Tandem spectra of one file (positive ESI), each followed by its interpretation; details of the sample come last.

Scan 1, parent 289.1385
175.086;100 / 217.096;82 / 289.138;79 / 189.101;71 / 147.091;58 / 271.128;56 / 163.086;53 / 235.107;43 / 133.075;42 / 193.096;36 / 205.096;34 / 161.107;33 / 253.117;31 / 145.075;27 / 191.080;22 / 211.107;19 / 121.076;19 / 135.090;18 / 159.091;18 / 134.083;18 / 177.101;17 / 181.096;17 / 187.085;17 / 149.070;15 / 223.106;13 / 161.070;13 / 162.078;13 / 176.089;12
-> Ion C12H21N2O6+, likely [M+H]+ of C12H20N2O6; structure open. Likely class: Diazines. RT = 12 s.
Structure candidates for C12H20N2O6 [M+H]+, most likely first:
- 4-[6-(2,3,4-trihydroxybutyl)pyrazin-2-yl]butane-1,2,3-triol, OCC(O)C(O)Cc1cncc(CC(O)C(O)CO)n1 9%
- 4-[5-(2,3,4-trihydroxybutyl)pyrazin-2-yl]butane-1,2,3-triol, OCC(O)C(O)Cc1cnc(CC(O)C(O)CO)cn1 (in silico) 6%
- none of these 85%

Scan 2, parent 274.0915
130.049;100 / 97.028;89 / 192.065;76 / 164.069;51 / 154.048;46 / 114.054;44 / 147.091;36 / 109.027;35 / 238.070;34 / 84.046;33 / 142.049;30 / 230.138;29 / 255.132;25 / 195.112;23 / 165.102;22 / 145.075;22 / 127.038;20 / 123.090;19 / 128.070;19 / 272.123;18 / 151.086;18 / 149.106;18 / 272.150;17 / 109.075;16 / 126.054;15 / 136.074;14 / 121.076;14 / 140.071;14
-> Ion formula C11H16NO7+; adduct and structure open. RT = 12 s.
Structure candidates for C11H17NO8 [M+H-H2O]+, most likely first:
- O=C(O)C1CCC(=O)N1CC1(O)OCC(O)C(O)C1O 8%
- N-Fructosyl pyroglutamate, O=C(O)C1CCC(=O)N1CC1(O)OC(CO)C(O)C1O 7%
- none of these 85%

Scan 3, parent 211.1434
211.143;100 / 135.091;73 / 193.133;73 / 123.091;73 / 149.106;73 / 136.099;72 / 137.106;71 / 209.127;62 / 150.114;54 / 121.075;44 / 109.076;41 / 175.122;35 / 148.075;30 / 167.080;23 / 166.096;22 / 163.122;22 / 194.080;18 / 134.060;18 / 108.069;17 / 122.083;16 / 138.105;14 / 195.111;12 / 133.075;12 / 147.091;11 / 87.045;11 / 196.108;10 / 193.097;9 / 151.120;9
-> Ion formula C11H19N2O2+; adduct and structure open. RT = 17 s

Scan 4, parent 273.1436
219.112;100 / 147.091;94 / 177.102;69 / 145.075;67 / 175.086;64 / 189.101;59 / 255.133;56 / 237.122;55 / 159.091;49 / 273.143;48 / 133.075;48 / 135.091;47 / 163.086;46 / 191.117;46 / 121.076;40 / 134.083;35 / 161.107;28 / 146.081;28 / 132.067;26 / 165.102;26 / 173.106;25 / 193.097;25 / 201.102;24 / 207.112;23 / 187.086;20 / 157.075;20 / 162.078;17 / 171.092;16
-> Ion C12H21N2O5+, likely [M+H]+ of C12H20N2O5; structure open. Likely class: Diazines. RT = 17 s.
Structure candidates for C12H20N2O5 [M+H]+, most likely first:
- 4-[5-(3,4-dihydroxybutyl)pyrazin-2-yl]butane-1,2,3-triol, OCC(O)CCc1cnc(CC(O)C(O)CO)cn1 18%
- none of these 82%

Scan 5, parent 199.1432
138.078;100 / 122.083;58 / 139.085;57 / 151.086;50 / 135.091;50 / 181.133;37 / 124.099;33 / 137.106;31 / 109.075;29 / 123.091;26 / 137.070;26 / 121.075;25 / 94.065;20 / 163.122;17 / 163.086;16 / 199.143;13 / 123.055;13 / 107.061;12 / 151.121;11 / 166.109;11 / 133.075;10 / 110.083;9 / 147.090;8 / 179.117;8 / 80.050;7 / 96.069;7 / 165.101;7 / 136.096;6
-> Ion formula C10H19N2O2+; adduct and structure open. RT = 18 s

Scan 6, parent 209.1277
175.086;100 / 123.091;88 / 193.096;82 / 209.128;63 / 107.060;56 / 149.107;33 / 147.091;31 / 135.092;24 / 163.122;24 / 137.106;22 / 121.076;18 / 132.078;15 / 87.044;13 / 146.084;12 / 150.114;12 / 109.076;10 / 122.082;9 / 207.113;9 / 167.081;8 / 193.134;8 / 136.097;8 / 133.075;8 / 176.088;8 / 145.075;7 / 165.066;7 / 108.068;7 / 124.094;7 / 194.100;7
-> Ion formula C11H17N2O2+; adduct and structure open. RT = 18 s

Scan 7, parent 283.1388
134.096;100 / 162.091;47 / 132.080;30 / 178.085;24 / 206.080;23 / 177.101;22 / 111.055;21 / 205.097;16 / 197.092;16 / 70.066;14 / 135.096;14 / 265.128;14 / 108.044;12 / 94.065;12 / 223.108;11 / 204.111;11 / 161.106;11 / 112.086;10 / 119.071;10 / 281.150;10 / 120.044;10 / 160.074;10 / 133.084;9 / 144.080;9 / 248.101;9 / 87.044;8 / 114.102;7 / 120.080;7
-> Ion C12H19N4O4+, likely [M+H]+ of C12H18N4O4; structure open. Likely class: Carboxylic acids and derivatives. RT = 19 s

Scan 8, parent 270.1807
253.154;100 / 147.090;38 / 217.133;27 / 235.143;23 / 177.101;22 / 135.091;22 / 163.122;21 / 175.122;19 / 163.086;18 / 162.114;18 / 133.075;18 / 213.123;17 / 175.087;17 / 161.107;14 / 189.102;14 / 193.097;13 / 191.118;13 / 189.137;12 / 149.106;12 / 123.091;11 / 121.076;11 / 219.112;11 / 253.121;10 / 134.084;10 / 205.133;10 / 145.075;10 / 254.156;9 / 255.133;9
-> Best ion formula, uncertain: C13H24N3O3+. RT = 19 s

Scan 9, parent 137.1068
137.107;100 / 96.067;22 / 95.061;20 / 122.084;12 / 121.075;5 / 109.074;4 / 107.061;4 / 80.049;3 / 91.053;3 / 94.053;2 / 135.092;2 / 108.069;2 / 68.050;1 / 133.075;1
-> Ion formula C8H13N2+; adduct and structure open. Co-elutes with scan 3, which gives this ion as a fragment: possibly formed in the source. RT = 20 s

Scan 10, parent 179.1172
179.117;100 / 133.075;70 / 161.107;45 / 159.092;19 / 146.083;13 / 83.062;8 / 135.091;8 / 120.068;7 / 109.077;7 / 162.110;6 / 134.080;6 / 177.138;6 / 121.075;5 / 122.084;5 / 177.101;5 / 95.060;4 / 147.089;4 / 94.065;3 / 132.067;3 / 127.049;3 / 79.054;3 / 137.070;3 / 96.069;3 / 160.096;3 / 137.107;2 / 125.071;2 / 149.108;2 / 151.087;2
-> Ion formula C10H15N2O+; adduct and structure open. RT = 21 s

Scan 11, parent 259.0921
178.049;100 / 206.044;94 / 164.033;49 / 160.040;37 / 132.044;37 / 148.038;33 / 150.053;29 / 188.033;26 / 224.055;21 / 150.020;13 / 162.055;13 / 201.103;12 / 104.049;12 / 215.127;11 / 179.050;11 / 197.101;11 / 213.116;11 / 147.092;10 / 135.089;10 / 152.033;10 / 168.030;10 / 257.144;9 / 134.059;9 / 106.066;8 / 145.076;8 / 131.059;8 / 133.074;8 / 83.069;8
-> Ion formula C10H15N2O6+; adduct and structure open. RT = 22 s

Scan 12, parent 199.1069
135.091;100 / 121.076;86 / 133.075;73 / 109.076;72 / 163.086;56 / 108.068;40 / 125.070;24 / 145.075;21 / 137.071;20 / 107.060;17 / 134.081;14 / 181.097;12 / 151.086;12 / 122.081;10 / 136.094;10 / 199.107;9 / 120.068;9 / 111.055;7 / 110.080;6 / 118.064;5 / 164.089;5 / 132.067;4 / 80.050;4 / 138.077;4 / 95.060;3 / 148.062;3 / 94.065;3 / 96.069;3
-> Ion C9H15N2O3+, likely [M+H]+ of C9H14N2O3; structure open. Likely class: Diazines. RT = 22 s.
Structure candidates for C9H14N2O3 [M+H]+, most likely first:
- 2-Methyl-3-(2',3',4'-trihydroxybutyl)pyrazine, Cc1nccnc1CC(O)C(O)CO 36%
- 4-(6-methylpyrazin-2-yl)butane-1,2,3-triol, Cc1cncc(CC(O)C(O)CO)n1 17%
- none of these 47%

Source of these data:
Sample origin: Solanum tuberosum
Mass spectrometer: maXis
Preparation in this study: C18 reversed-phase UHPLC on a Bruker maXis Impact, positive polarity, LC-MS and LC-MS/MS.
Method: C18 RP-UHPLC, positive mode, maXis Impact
Title: Food potato 2018
